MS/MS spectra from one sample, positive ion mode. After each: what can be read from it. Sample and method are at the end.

Spectrum(Title="S1", ParentMz=123.0807, Z="1+", peaks={79.0181: (100, "C5H3O+ (C3H8 lost)"), 88.0232: 45, 56.9653: 29, 70.0129: 24, 81.0145: 4, 100.0244: 3, 123.0807: (3, "precursor"), 97.0285: 2, 90.0196: 2, 61.0076: 1, 81.0700: 1, 80.0161: 1, 60.9581: 1})
Call: C8H11O+; most likely C8H10O as [M+H]+. No structure assigned. Elutes at 2.4 min.

Spectrum(Title="S2", ParentMz=123.0807, Z="1+", peaks={79.0181: (100, "C5H3O+ (C3H8 lost)"), 88.0232: 46, 56.9653: 27, 70.0129: 26, 123.0807: (11, "precursor"), 81.0145: 4, 81.0701: 3, 100.0244: 3, 90.0197: 2, 97.0286: 2, 61.0077: 2})
Call: C8H11O+; most likely C8H10O as [M+H]+. No structure assigned. Elutes at 3.3 min.

Spectrum(Title="S3", ParentMz=311.0810, Z="1+", peaks={311.0810: (100, "precursor"), 156.0769: (90, "C6H10N3O2+"), 156.0116: (74, "C6H6NO2S+"), 108.0445: (41, "C6H6NO+"), 245.1033: (24, "C12H13N4O2+ (H2O2S lost)"), 92.0495: (21, "C6H6N+"), 218.0231: (15, "C6H8N3O4S+ (C6H7N lost)"), 123.0805: 8, 155.0695: 7, 157.0801: 7, 97.0649: 5, 81.0700: 5, 109.0479: 5, 110.0602: (5, "C6H8NO+"), 95.0855: 5, 137.0965: 5, 173.0587: 4, 109.1013: 4, 157.0149: 4, 127.0506: (4, "C5H7N2O2+"), 107.0856: 4, 125.0962: 4})
Call: C12H14N4O4S, [M+H]+: Sulfadimethoxine or an isomer (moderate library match). COc1cc(NS(=O)(=O)c2ccc(N)cc2)nc(OC)n1 The spectrum does not separate it from Sulfadoxine (COc1ncnc(NS(=O)(=O)c2ccc(N)cc2)c1OC). Belongs to Benzenoids / Benzene and substituted derivatives. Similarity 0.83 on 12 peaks. Elutes at 3.4 min.

Spectrum(Title="S4", ParentMz=158.1541, Z="1+", peaks={158.1540: (100, "precursor"), 102.0915: (39, "C5H12NO+ (C4H8 lost)"), 125.0028: 17, 106.9921: 17, 97.0077: 10, 57.0704: (10, "C4H9+"), 72.0811: (5, "C4H10N+ (C5H10O lost)"), 78.9973: 3, 98.0965: (3, "C6H12N+ (C3H8O lost)"), 103.0948: 3, 128.9510: 2, 113.9639: 2, 90.9767: 2, 55.9349: 2, 135.9456: 2, 116.1072: 1, 131.9745: 1, 146.9616: 1, 70.0655: 1, 115.1233: 1, 72.9374: 1, 99.0805: 1})
Call: Composition C9H20NO+; not identified further. Elutes at 3.4 min.

Spectrum(Title="S5", ParentMz=191.1646, Z="1+", peaks={59.0496: (100, "C3H7O+"), 119.0494: 31, 57.0704: (19, "C4H9+"), 128.0196: 15, 60.0530: 4, 135.1171: 3, 110.0089: 3, 107.0857: 3, 109.1013: 2, 100.0244: 2, 133.1014: 2, 100.0758: 2, 146.0303: 2, 95.0855: 2, 93.0700: 2, 119.0858: 2, 81.0701: 1, 121.1014: 1, 129.0204: 1, 109.0649: 1, 175.1484: 1, 91.0543: 1})
Call: C10H23O3+; most likely C10H22O3 as [M+H]+. No structure assigned. Likely class: Organooxygen compounds. Elutes at 3.6 min.
Structure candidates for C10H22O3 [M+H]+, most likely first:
- 1-(1-butoxypropan-2-yloxy)propan-2-ol, CCCCOCC(C)OCC(C)O (0.24)
- 2-(2-butoxypropoxy)propan-1-ol, CCCCOC(C)COC(C)CO (0.05)
- 3-(3-butoxypropoxy)propan-1-ol, CCCCOCCCOCCCO (in silico) (0.03)
- something else (0.68)

Spectrum(Title="S6", ParentMz=244.1908, Z="1+", peaks={226.1802: (100, "C13H24NO2+ (H2O lost)"), 180.1750: (34, "C12H22N+ (CH2O2 + H2O lost)"), 95.0856: (21, "C7H11+"), 81.0701: (20, "C6H9+"), 163.1482: (18, "C12H19+ (CH7NO3 lost)"), 83.0857: (16, "C6H11+"), 208.1698: (15, "C13H22NO+ (2 H2O lost)"), 227.1837: 15, 109.1013: (12, "C8H13+"), 107.0857: (11, "C8H11+"), 121.1014: 11, 71.0495: (10, "C4H7O+"), 69.0702: (10, "C5H9+"), 67.0546: (10, "C5H7+"), 97.1013: (9, "C7H13+"), 135.1171: (9, "C10H15+"), 181.1589: (8, "C12H21O+ (CH5NO2 lost)"), 93.0700: (7, "C7H9+"), 85.0649: (7, "C5H9O+"), 97.0649: (7, "C6H9O+"), 209.1539: (7, "C13H21O2+ (H2O + NH3 lost)"), 173.1328: (6, "C13H17+ (H9NO3 lost)")})
Call: C13H26NO3+; most likely C13H25NO3 as [M+H]+. No structure assigned. Likely class: Fatty Acyls. Elutes at 3.9 min.
Structure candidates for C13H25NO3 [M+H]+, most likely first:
- 13-amino-13-oxotridecanoic acid, NC(=O)CCCCCCCCCCCC(=O)O (in silico) (0.21)
- something else (0.79)

Spectrum(Title="S7", ParentMz=158.1540, Z="1+", peaks={158.1540: (100, "precursor"), 102.0914: (42, "C5H12NO+ (C4H8 lost)"), 57.0704: (10, "C4H9+"), 106.9921: 4, 125.0028: 4, 103.0948: 2, 97.0077: 2, 72.0810: (2, "C4H10N+ (C5H10O lost)"), 116.1072: 1, 98.0964: 1, 78.9972: 1})
Call: Composition C9H20NO+; not identified further. Elutes at 3.9 min.

Spectrum(Title="S8", ParentMz=228.1959, Z="1+", peaks={95.0856: (100, "C7H11+"), 109.1013: (62, "C8H13+"), 175.1484: (59, "C13H19+ (2 H2O + NH3 lost)"), 81.0700: (43, "C6H9+"), 83.0857: (42, "C6H11+"), 67.0546: (31, "C5H7+"), 97.1013: (28, "C7H13+"), 133.1015: (24, "C10H13+ (C3H13NO2 lost)"), 193.1592: (23, "C13H21O+ (H2O + NH3 lost)"), 69.0702: (22, "C5H9+"), 55.0547: (19, "C4H7+"), 119.0858: (18, "C9H11+"), 93.0700: (12, "C7H9+"), 147.1171: (12, "C11H15+ (C2H11NO2 lost)"), 111.0806: (11, "C7H11O+"), 176.1517: 10, 97.0649: (10, "C6H9O+"), 151.1483: (10, "C11H19+ (C2H7NO2 lost)"), 137.0964: 9, 228.1959: (8, "precursor"), 96.0889: 8, 107.0856: (8, "C8H11+")})
Call: Composition C13H26NO2+; not identified further. Likely class: Fatty Acyls. Elutes at 4.0 min.

Spectrum(Title="S9", ParentMz=313.2373, Z="1+", peaks={85.1013: (100, "C6H13+"), 113.0962: (91, "C7H13O+"), 295.2269: (65, "C18H31O3+ (H2O lost)"), 277.2163: (44, "C18H29O2+ (2 H2O lost)"), 95.0856: (42, "C7H11+"), 121.1014: 34, 81.0701: (29, "C6H9+"), 57.0704: (28, "C4H9+"), 165.1276: (23, "C11H17O+"), 139.1121: (22, "C9H15O+"), 67.0546: (21, "C5H7+"), 107.0857: (19, "C8H11+"), 93.0700: (19, "C7H9+"), 141.1278: 19, 69.0702: (18, "C5H9+"), 155.1068: 17, 99.0805: (17, "C6H11O+"), 109.1014: (15, "C8H13+"), 296.2304: 15, 183.1384: (15, "C11H19O2+"), 147.1171: (14, "C11H15+"), 71.0859: (14, "C5H11+")})
Call: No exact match. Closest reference: FA 18:1;O2 ([M+H-H2O]+ 297.2424), shifted by +15.9949 (+O). (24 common, 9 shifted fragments) That gives C18H33O4+. Reads as an extra oxygen (hydroxylated or oxidized form). The formula is firmer than the structure. Elutes at 4.1 min.

Spectrum(Title="S10", ParentMz=290.2691, Z="1+", peaks={290.2690: (100, "precursor"), 242.2479: (39, "C15H32NO+ (CH4O2 lost)"), 88.0758: (9, "C4H10NO+"), 74.0603: (8, "C3H8NO+"), 122.0814: (8, "C4H12NO3+"), 243.2514: 7, 56.0500: (7, "C3H6N+"), 58.0656: (6, "C3H8N+"), 118.0864: (4, "C5H12NO2+"), 57.0704: (4, "C4H9+"), 71.0858: (2, "C5H11+"), 272.2583: (2, "C16H34NO2+ (H2O lost)"), 86.0601: (2, "C4H8NO+"), 85.1013: 1, 60.0448: 1, 104.0707: 1, 107.0705: 1, 68.0498: 1})
Call: Composition C16H36NO3+; not identified further. Likely class: Organonitrogen compounds. Elutes at 4.2 min.

Spectrum(Title="S11", ParentMz=396.3321, Z="1+", peaks={89.0598: (100, "C4H9O2+"), 195.1233: (97, "C8H19O5+"), 133.0863: (55, "C6H13O3+"), 283.1752: 19, 177.1124: (13, "C8H17O4+"), 379.3143: 11, 196.1266: 10, 151.0967: (7, "C6H15O4+"), 107.0704: (5, "C4H11O3+"), 69.0451: 5, 123.0806: (5, "C8H11O+"), 90.0631: 3, 97.1013: 3, 109.1014: 3, 95.0856: 3, 101.0599: 3, 69.0702: 3, 134.0897: 2, 81.0701: 2, 87.0442: 2, 121.1015: 2, 83.0856: 2})
Call: C20H46NO6+; most likely C20H42O6 as [M+NH4]+. No structure assigned. Elutes at 4.3 min.
Structure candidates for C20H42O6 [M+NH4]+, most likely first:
- OCCCCCCCCCCCCOCCOCCOCCOCCO (0.11)
- CCCCCCCCCCCC(O)OCCOCCOCCOCCO (in silico) (0.03)
- something else (0.86)

Spectrum(Title="S12", ParentMz=297.2424, Z="1+", peaks={95.0856: (100, "C7H11+"), 81.0700: (89, "C6H9+"), 279.2318: (86, "C18H31O2+ (H2O lost)"), 109.1014: (69, "C8H13+"), 57.0704: (50, "C4H9+"), 69.0702: (47, "C5H9+"), 83.0857: (44, "C6H11+"), 67.0546: (41, "C5H7+"), 121.1014: 41, 97.1012: (37, "C7H13+"), 107.0856: (36, "C8H11+"), 93.0699: (33, "C7H9+"), 135.1171: (32, "C10H15+"), 85.0649: (31, "C5H9O+"), 123.1171: (31, "C9H15+"), 71.0494: (28, "C4H7O+"), 261.2213: (27, "C18H29O+ (2 H2O lost)"), 147.1170: (23, "C11H15+"), 161.1325: (21, "C12H17+"), 149.1327: (21, "C11H17+"), 297.2416: (21, "precursor"), 280.2357: 20})
Call: Composition C18H33O3+; not identified further. Elutes at 4.8 min.

Spectrum(Title="S13", ParentMz=338.2904, Z="1+", peaks={89.0598: 100, 195.1233: (93, "C8H19O5+"), 133.0863: 45, 57.0704: (14, "C4H9+"), 71.0859: (14, "C5H11+"), 95.0856: (11, "C7H11+"), 107.0704: (9, "C4H11O3+"), 177.1123: 9, 196.1266: 9, 81.0701: (8, "C6H9+"), 109.1014: (8, "C8H13+"), 151.0969: (7, "C6H15O4+"), 85.1012: (7, "C6H13+"), 121.1012: 6, 123.0808: (6, "C8H11O+"), 69.0703: (6, "C5H9+"), 107.0856: (5, "C8H11+"), 283.0918: 5, 135.1173: (5, "C10H15+"), 90.0631: 5, 83.0858: (5, "C6H11+"), 119.0859: (5, "C9H11+")})
Call: C17H40NO5+; most likely C17H36O5 as [M+NH4]+. No structure assigned. Likely class: Organooxygen compounds. Elutes at 4.9 min.
Structure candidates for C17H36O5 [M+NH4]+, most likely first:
- 2-[2-[2-(2-nonoxyethoxy)ethoxy]ethoxy]ethanol, CCCCCCCCCOCCOCCOCCOCCO (0.29)
- 2-[2-[2-[2-(7-methyloctoxy)ethoxy]ethoxy]ethoxy]ethanol, CC(C)CCCCCCOCCOCCOCCOCCO (0.18)
- 2-[2-[2-[2-(6-methyloctoxy)ethoxy]ethoxy]ethoxy]ethanol, CCC(C)CCCCCOCCOCCOCCOCCO (0.09)
- something else (0.44)

Spectrum(Title="S14", ParentMz=308.2796, Z="1+", peaks={71.0859: (100, "C5H11+"), 89.0598: 98, 85.1013: (95, "C6H13+"), 151.0967: (89, "C6H15O4+"), 57.0704: (88, "C4H9+"), 291.2531: (28, "C16H35O4+ (NH3 lost)"), 133.0863: 24, 69.0703: (19, "C5H9+"), 95.0856: (18, "C7H11+"), 83.0857: (18, "C6H11+"), 291.1956: 16, 81.0701: (16, "C6H9+"), 109.1014: (14, "C8H13+"), 207.1384: 13, 263.2007: 12, 97.1013: (11, "C7H13+"), 99.0806: (11, "C6H11O+"), 107.0857: (11, "C8H11+"), 123.0807: (10, "C8H11O+"), 85.0650: (10, "C5H9O+"), 123.1172: (9, "C9H15+"), 55.0547: (9, "C4H7+")})
Call: C16H38NO4+; most likely C16H34O4 as [M+NH4]+. No structure assigned. Likely class: Organooxygen compounds. Elutes at 5.1 min.
Structure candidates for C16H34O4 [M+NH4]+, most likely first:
- 2-[2-(2-decoxyethoxy)ethoxy]ethanol, CCCCCCCCCCOCCOCCOCCO (0.32)
- 2-[2-[2-(7-methylnonoxy)ethoxy]ethoxy]ethanol, CCC(C)CCCCCCOCCOCCOCCO (0.06)
- 2-[2-[2-(8-methylnonoxy)ethoxy]ethoxy]ethanol, CC(C)CCCCCCCOCCOCCOCCO (0.05)
- 2-[2-[2-(3-methylnonoxy)ethoxy]ethoxy]ethanol, CCCCCCC(C)CCOCCOCCOCCO (0.04)
- 2-[2-[2-(2-methylnonoxy)ethoxy]ethoxy]ethanol, CCCCCCCC(C)COCCOCCOCCO (0.03)
- something else (0.50)

Spectrum(Title="S15", ParentMz=332.3314, Z="1+", peaks={332.3312: (100, "precursor"), 91.0543: (52, "C7H7+"), 240.2686: (24, "C16H34N+ (C7H8 lost)"), 58.0656: (20, "C3H8N+"), 95.0855: (6, "C7H11+"), 299.2216: 6, 109.1013: (5, "C8H13+"), 241.2720: 4, 81.0701: (4, "C6H9+"), 211.2059: 4, 69.0702: (4, "C5H9+"), 92.0576: 4, 57.0704: (4, "C4H9+"), 105.0700: (3, "C8H9+"), 123.1170: (3, "C9H15+"), 97.1013: (3, "C7H13+"), 149.0599: 3, 71.0858: (3, "C5H11+"), 155.1068: 3, 119.0859: (3, "C9H11+"), 116.0709: 2, 83.0857: (2, "C6H11+")})
Call: Benzyl-dimethyl-tetradecylammonium, CCCCCCCCCCCCCC[N+](C)(C)Cc1ccccc1 or a close isomer (C23H42N, [M]+). Likely class: Benzene and substituted derivatives. Elutes at 5.4 min.
Structure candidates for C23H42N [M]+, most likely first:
- Benzyl-dimethyl-tetradecylammonium, CCCCCCCCCCCCCC[N+](C)(C)Cc1ccccc1 (0.92)
- something else (0.08)

Spectrum(Title="S16", ParentMz=281.2475, Z="1+", peaks={95.0856: (100, "C7H11+"), 98.9843: 96, 57.0704: (91, "C4H9+"), 109.1014: (79, "C8H13+"), 69.0702: (76, "C5H9+"), 81.0701: (76, "C6H9+"), 97.1013: (58, "C7H13+"), 83.0857: (56, "C6H11+"), 99.0441: (51, "C5H7O2+"), 71.0859: (48, "C5H11+"), 123.1170: (46, "C9H15+"), 151.1119: (44, "C10H15O+"), 121.1014: 39, 135.1172: (38, "C10H15+"), 107.0857: (38, "C8H11+"), 85.1013: (35, "C6H13+"), 265.2163: (35, "C17H29O2+ (CH4 lost)"), 137.0965: (34, "C9H13O+"), 67.0546: (32, "C5H7+"), 85.0649: (30, "C5H9O+"), 55.0548: (29, "C4H7+"), 165.1276: (29, "C11H17O+")})
Call: Composition C18H33O2+; not identified further. Elutes at 5.6 min.

Spectrum(Title="S17", ParentMz=512.4171, Z="1+", peaks={89.0598: (100, "C4H9O2+"), 133.0862: (60, "C6H13O3+"), 327.2014: (20, "C14H31O8+"), 177.1124: (11, "C8H17O4+"), 90.0631: 4, 134.0895: 4, 328.2048: 3, 87.0442: 3, 239.1490: 2, 283.1751: 2, 221.1384: 2, 57.0704: 1, 107.0704: 1, 71.0858: 1})
Call: C26H58NO8+; most likely C26H54O8 as [M+NH4]+. No structure assigned. Likely class: Organooxygen compounds. Elutes at 5.9 min.
Structure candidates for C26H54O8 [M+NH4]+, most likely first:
- Dodecylheptaglycol, CCCCCCCCCCCCOCCOCCOCCOCCOCCOCCOCCO (0.30)
- CCCCCCCCCCC(C)OCCOCCOCCOCCOCCOCCOCCO (in silico) (0.05)
- something else (0.65)

Spectrum(Title="S18", ParentMz=570.4579, Z="1+", peaks={89.0598: (100, "C4H9O2+"), 133.0862: (57, "C6H13O3+"), 177.1124: (12, "C8H17O4+"), 371.2277: (10, "C16H35O9+"), 90.0631: 4, 87.0442: (4, "C4H7O2+"), 134.0895: 4, 372.2311: 2, 283.1751: 2, 221.1384: 2, 131.0706: 1, 327.2013: 1, 73.0651: 1, 107.0704: 1})
Call: C29H64NO9+; most likely C29H60O9 as [M+NH4]+. No structure assigned. Likely class: Organooxygen compounds. Elutes at 6.2 min.
Structure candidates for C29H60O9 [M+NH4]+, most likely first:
- CCCCCCCCCCCC(C)OCCOCCOCCOCCOCCOCCOCCOCCO (0.26)
- CCCCCCCCCCCCCOCCOCCOCCOCCOCCOCCOCCOCCO (0.14)
- CCCCCCCCCCC(CC)OCCOCCOCCOCCOCCOCCOCCOCCO (in silico) (0.04)
- CCCCCCC(CCCCCC)OCCOCCOCCOCCOCCOCCOCCOCCO (in silico) (0.03)
- something else (0.53)

Spectrum(Title="S19", ParentMz=526.4327, Z="1+", peaks={89.0598: 100, 133.0863: 60, 327.2015: (18, "C14H31O8+"), 177.1124: 10, 90.0631: 4, 134.0895: 4, 87.0442: 3, 328.2049: 3, 239.1490: 2, 283.1753: 2, 221.1385: 2, 57.0704: 1, 71.0858: 1, 73.0651: 1, 107.0705: 1})
Call: C27H60NO8+; most likely C27H56O8 as [M+NH4]+. No structure assigned. Likely class: Organooxygen compounds. Elutes at 6.2 min.
Structure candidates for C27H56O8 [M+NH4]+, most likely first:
- CCCCCCCCCCCCCOCCOCCOCCOCCOCCOCCOCCO (0.19)
- CCCCCCCCCCCC(C)OCCOCCOCCOCCOCCOCCOCCO (in silico) (0.10)
- something else (0.71)

Spectrum(Title="S20", ParentMz=282.2794, Z="1+", peaks={200.2014: (100, "C12H26NO+ (C6H10 lost)"), 282.2792: (92, "precursor"), 95.0856: (24, "C7H11+"), 69.0702: (21, "C5H9+"), 109.1014: (19, "C8H13+"), 97.1013: (18, "C7H13+"), 81.0700: (18, "C6H9+"), 83.0857: (17, "C6H11+"), 57.0704: (16, "C4H9+"), 201.2049: 13, 71.0858: (9, "C5H11+"), 242.2475: (9, "C15H32NO+ (C3H4 lost)"), 123.1169: (8, "C9H15+"), 55.0547: (8, "C4H7+"), 121.1014: 8, 135.1172: (8, "C10H15+"), 107.0857: (7, "C8H11+"), 67.0546: (7, "C5H7+"), 85.1012: (7, "C6H13+"), 88.0758: (7, "C4H10NO+"), 71.0495: (6, "C4H7O+"), 93.0699: (6, "C7H9+")})
Call: Composition C18H36NO+; not identified further. Elutes at 6.4 min.

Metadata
MS platform: Q Exactive
Run type: blank
Data set: Mono-Colonized GF Reporter Mice
